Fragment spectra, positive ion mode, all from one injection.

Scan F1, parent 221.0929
85.0253 <157>
120.0818 <195> <C8H10N+>
130.0636 <999>
136.9518 <323>
142.9938 <149>
157.0753 <175>
158.0549 <245>
175.0866 <504> <C10H11N2O+ (loss of CH2O2)>
203.0824 <414> <C11H11N2O2+ (loss of H2O)>
204.0844 <195>
Interpretation: The ion is C11H13N2O3+. Retention 43 s.

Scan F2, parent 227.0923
100.0826 <131>
105.0346 <363> <C7H5O+>
123.0435 <171> <C7H7O2+>
129.0982 <134>
149.0607 <999> <C9H9O2+ (loss of C2H6O3)>
150.0601 <192>
152.9899 <112>
167.0711 <457> <C9H11O3+ (loss of C2H4O2)>
167.1377 <134>
177.0519 <155>
Interpretation: The ion is C11H15O5+. Retention 75 s.
Possible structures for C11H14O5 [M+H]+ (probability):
COC(=O)C1=COC(O)C2C1CC1OC12C (8%)
Genipin, COC(=O)C1=COC(O)C2C(CO)=CCC12 (8%)
other (84%)

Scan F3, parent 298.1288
87.0295 <199>
91.0546 <208> <C7H7+>
120.0816 <260> <C8H10N+>
152.0546 <208>
153.0400 <311> <C4H9O6+>
234.1135 <443> <C13H16NO3+ (loss of CH2O2 + H2O)>
262.1103 <517>
280.1186 <999> <C14H18NO5+ (loss of H2O)>
281.1206 <262>
296.0984 <255>
Interpretation: C14H20NO6+; most likely C14H19NO6 as [M+H]+. No structure assigned. Retention 91 s.
Possible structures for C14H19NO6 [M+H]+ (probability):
O=C(O)C(Cc1ccccc1)NCC1(O)OCC(O)C1O (22%)
O=C(O)C(Cc1ccccc1)NCC(=O)C(O)C(O)CO (10%)
other (68%)

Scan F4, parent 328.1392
132.0821 <215> <C9H10N+>
149.0607 <78> <C9H9O2+>
178.0867 <123> <C10H12NO2+>
244.0994 <141>
264.0952 <69>
264.1250 <195> <C14H18NO4+ (loss of CH2O2 + H2O)>
292.1185 <451> <C15H18NO5+ (loss of 2 H2O)>
293.1208 <64>
310.1301 <999> <C15H20NO6+ (loss of H2O)>
311.1341 <155>
Interpretation: The ion is C15H22NO7+. Retention 142 s.

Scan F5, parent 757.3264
84.0451 <113> <C4H6NO+>
120.0806 <999> <C8H10N+>
126.0553 <294> <C6H8NO2+>
147.0755 <119>
204.0865 <206> <C8H14NO5+>
391.1622 <209>
408.1867 <286> <C17H30NO10+>
611.2637 <868> <C23H41N5O14+•>
612.2704 <264> <C30H38N5O9+>
757.3279 <172> <C32H49N6O15+ (precursor)>
Interpretation: C32H49N6O15+; most likely C32H48N6O15 as [M+H]+. No structure assigned. Retention 150 s.

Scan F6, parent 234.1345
82.0649 <710> <C5H8N+>
83.0491 <326> <C5H7O+>
85.0643 <163> <C5H9O+>
100.0762 <288> <C5H10NO+>
128.0708 <999> <C6H10NO2+>
129.0911 <126> <C7H13O2+>
142.0882 <156>
146.0801 <180>
188.0915 <460> <C8H14NO4+ (loss of C2H6O)>
216.1230 <159> <C10H18NO4+ (loss of H2O)>
Interpretation: C10H20NO5+; most likely C10H19NO5 as [M+H]+. No structure assigned. Retention 152 s.

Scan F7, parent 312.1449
91.0539 <64> <C7H7+>
120.0811 <187> <C8H10N+>
132.0808 <107> <C9H10N+>
145.0741 <111>
248.1290 <324> <C14H18NO3+ (loss of CH2O2 + H2O)>
266.1405 <58> <C14H20NO4+ (loss of CH2O2)>
276.1245 <465> <C15H18NO4+ (loss of 2 H2O)>
277.1264 <62>
294.1354 <999> <C15H20NO5+ (loss of H2O)>
295.1390 <158>
Interpretation: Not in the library, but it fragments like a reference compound (O=CC(NC(Cc1ccccc1)C(=O)O)C(O)C(O)C(O)CO) offset by -15.9949 = -O. Formula C15H21NO6, [M+H]+. Treat the relationship as a lead only. Retention 153 s.

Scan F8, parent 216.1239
82.0651 <507> <C5H8N+>
83.0495 <152> <C5H7O+>
85.0652 <138> <C5H9O+>
100.0759 <158> <C5H10NO+>
128.0709 <999> <C6H10NO2+ (loss of C4H8O2)>
128.1068 <231> <C7H14NO+ (loss of C3H4O3)>
129.0905 <186> <C7H13O2+ (loss of C3H5NO2)>
142.0874 <331> <C7H12NO2+ (loss of C3H6O2)>
174.1130 <754> <C8H16NO3+ (loss of C2H2O)>
216.1234 <416> <C10H18NO4+ (precursor)>
Interpretation: The ion is C10H18NO4+. Retention 167 s.

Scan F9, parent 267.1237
115.0531 <113>
128.0620 <191> <C10H8+•>
129.0698 <191> <C10H9+>
131.0857 <117> <C10H11+>
141.0704 <163> <C11H9+>
159.0818 <237> <C11H11O+>
187.0772 <141>
204.0788 <120> <C12H12O3+•>
249.1133 <999> <C14H17O4+ (loss of H2O)>
250.1161 <190>
Interpretation: C14H19O5+; most likely C14H18O5 as [M+H]+. No structure assigned. Retention 169 s.

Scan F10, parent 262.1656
82.0645 <500> <C5H8N+>
83.0484 <130>
100.0753 <176> <C5H10NO+>
128.0706 <131> <C6H10NO2+>
129.0914 <86> <C7H13O2+>
142.0862 <179> <C7H12NO2+>
156.1020 <999> <C8H14NO2+>
157.1038 <108>
185.1181 <74> <C10H17O3+ (loss of C2H7NO2)>
216.1242 <355> <C10H18NO4+ (loss of C2H6O)>
Interpretation: C12H24NO5+; most likely C12H23NO5 as [M+H]+. No structure assigned. Class: Carboxylic acids and derivatives. Retention 171 s.

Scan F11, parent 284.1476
112.0505 <585>
112.0884 <48>
113.0537 <51>
121.0293 <56> <C7H5O2+>
163.1182 <38>
200.0900 <39> <C7H15NNaO4+ (loss of C5H8O)>
240.1973 <104>
282.1480 <90>
282.1859 <41>
284.1488 <999> <C12H23NNaO5+ (precursor)>
Interpretation: C12H23NNaO5+; most likely C12H23NO5 as [M+Na]+. No structure assigned. Another ion of the same compound would help confirm this. Retention 171 s.

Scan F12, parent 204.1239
86.0962 <554> <C5H12N+>
132.1015 <136> <C6H14NO2+ (loss of C3H4O2)>
158.0794 <65>
158.1187 <999> <C8H16NO2+ (loss of CH2O2)>
159.0189 <60>
159.1189 <136>
169.1253 <45>
186.1126 <62> <C9H16NO3+ (loss of H2O)>
195.0398 <68>
204.1260 <86> <C9H18NO4+ (precursor)>
Interpretation: The ion is C9H18NO4+. Class: Carboxylic acids and derivatives. Retention 172 s.

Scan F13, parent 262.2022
109.1014 <370> <C8H13+>
123.0799 <221> <C8H11O+>
125.0950 <260>
127.1120 <732> <C8H15O+>
151.1115 <314> <C10H15O+>
191.1420 <206>
209.1551 <999> <C13H21O2+ (loss of 2 H2O + NH3)>
227.1292 <241>
227.1650 <990> <C13H23O3+ (loss of H2O + NH3)>
245.1414 <216>
Interpretation: C13H28NO4+; most likely C13H24O4 as [M+NH4]+. No structure assigned. Retention 177 s.

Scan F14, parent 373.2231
95.0851 <124> <C7H11+>
109.1013 <481> <C8H13+>
119.0856 <162> <C9H11+>
133.1005 <170>
135.1173 <432> <C10H15+>
137.0983 <196>
151.1122 <171> <C10H15O+>
175.1508 <184>
193.1600 <427> <C13H21O+>
211.1700 <999> <C13H23O2+>
Interpretation: Level 3: C19H32O7 | [M+H]+ | CC1=C(CCC(C)OC2OC(CO)C(O)C(O)C2O)C(C)(C)CC(=O)C1 or isomer Could also be 3,5,5-Trimethyl-4-[3-(beta-D-glucopyranosyloxy)butyl]-2-cyclohexene-1-one (CC1=CC(=O)CC(C)(C)C1CCC(C)OC1OC(CO)C(O)C(O)C1O). Retention 178 s.

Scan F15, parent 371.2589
143.0851 <141> <C11H11+>
157.1025 <147> <C12H13+>
197.1338 <139> <C15H17+>
211.1483 <190> <C16H19+>
225.1624 <149>
237.1652 <170>
335.2383 <398> <C24H31O+ (loss of 2 H2O)>
353.2480 <999> <C24H33O2+ (loss of H2O)>
354.2535 <223>
371.2589 <507> <C24H35O3+ (precursor)>
Interpretation: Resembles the [M+H-2H2O]+ spectrum of 3a,4b,7a-trihydroxy-5b-cholanoic acid (CC(CCC(=O)O)C1CCC2C3C(O)CC4C(O)C(O)CCC4(C)C3CCC12C, m/z 373.2737); the precursor differs by -H2. Ion formula C24H35O3+. Treat the relationship as a lead only. Retention 200 s.

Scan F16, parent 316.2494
85.0285 <814> <C4H5O2+>
105.0340 <85> <C7H5O+>
106.0353 <21>
144.1044 <27>
149.0601 <430> <C9H9O2+>
150.0653 <53>
155.1442 <38> <C10H19O+>
257.1751 <160> <C14H25O4+ (loss of C3H9N)>
258.1854 <22>
316.2490 <999> <C17H34NO4+ (precursor)>
Interpretation: The ion is C17H34NO4+. Retention 218 s.

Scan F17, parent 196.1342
80.0473 <23>
82.0636 <55>
82.9896 <187>
94.0652 <140> <C6H8N+>
108.0819 <34> <C7H10N+ (loss of C4H8O2)>
122.0967 <20> <C8H12N+ (loss of C3H6O2)>
140.0688 <36>
150.1280 <243> <C10H16N+ (loss of CH2O2)>
151.1308 <29>
196.1343 <999> <C11H18NO2+ (precursor)>
Interpretation: The ion is C11H18NO2+. Retention 237 s.

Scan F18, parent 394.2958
81.0698 <52> <C6H9+>
85.0285 <511> <C4H5O2+>
95.0860 <57> <C7H11+>
121.1040 <52>
135.1161 <89>
144.1021 <70> <C7H14NO2+>
157.0501 <64> <C7H9O4+>
333.2092 <95>
392.2810 <318>
394.2978 <999> <C23H40NO4+ (precursor)>
Interpretation: The ion is C23H40NO4+. Retention 266 s.

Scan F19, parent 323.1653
107.0497 <323> <C7H7O+>
115.0528 <230>
131.0497 <188> <C9H7O+>
133.0655 <565> <C9H9O+>
151.0761 <426> <C9H11O2+>
161.0594 <474> <C10H9O2+>
176.0834 <679> <C11H12O2+•>
177.0903 <287>
185.0977 <162>
323.1661 <999> <C21H23O3+ (precursor)>
Interpretation: The ion is C21H23O3+. Retention 274 s.

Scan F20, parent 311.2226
91.0533 <83>
95.0484 <77>
97.1010 <97> <C7H13+>
105.0347 <382> <C7H5O+>
125.0963 <281> <C8H13O+>
149.0602 <534> <C9H9O2+>
151.1092 <179>
275.2051 <134>
293.2109 <999> <C18H29O3+ (loss of H2O)>
309.1658 <165>
Interpretation: C18H31O4+; most likely C18H30O4 as [M+H]+. No structure assigned. Retention 296 s.

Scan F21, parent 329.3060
79.0549 <276> <C6H7+>
83.0864 <442> <C6H11+>
97.0645 <332> <C6H9O+>
97.1010 <395> <C7H13+>
121.1017 <336> <C9H13+>
135.1171 <268> <C10H15+>
139.1123 <268> <C9H15O+>
247.2408 <817>
265.2538 <999> <C18H33O+ (loss of C2H8O2)>
311.2986 <535>
Interpretation: C20H41O3+; most likely C20H40O3 as [M+H]+. No structure assigned. Retention 435 s.
Possible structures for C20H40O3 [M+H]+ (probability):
ethyl 12-hydroxyoctadecanoate, CCCCCCC(O)CCCCCCCCCCC(=O)OCC (9%)
ethyl 10-hydroxyoctadecanoate, CCCCCCCCC(O)CCCCCCCCC(=O)OCC (7%)
ethyl 9-hydroxyoctadecanoate, CCCCCCCCCC(O)CCCCCCCC(=O)OCC (6%)
other (78%)

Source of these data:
Species: Homo sapiens
Instrument: maXis
Treatment: antibiotic use: Never
Extract: 90% ethanol
Cesarean delivery: No
Clinical group: rotavirus vaccine responder
Material: stool
Data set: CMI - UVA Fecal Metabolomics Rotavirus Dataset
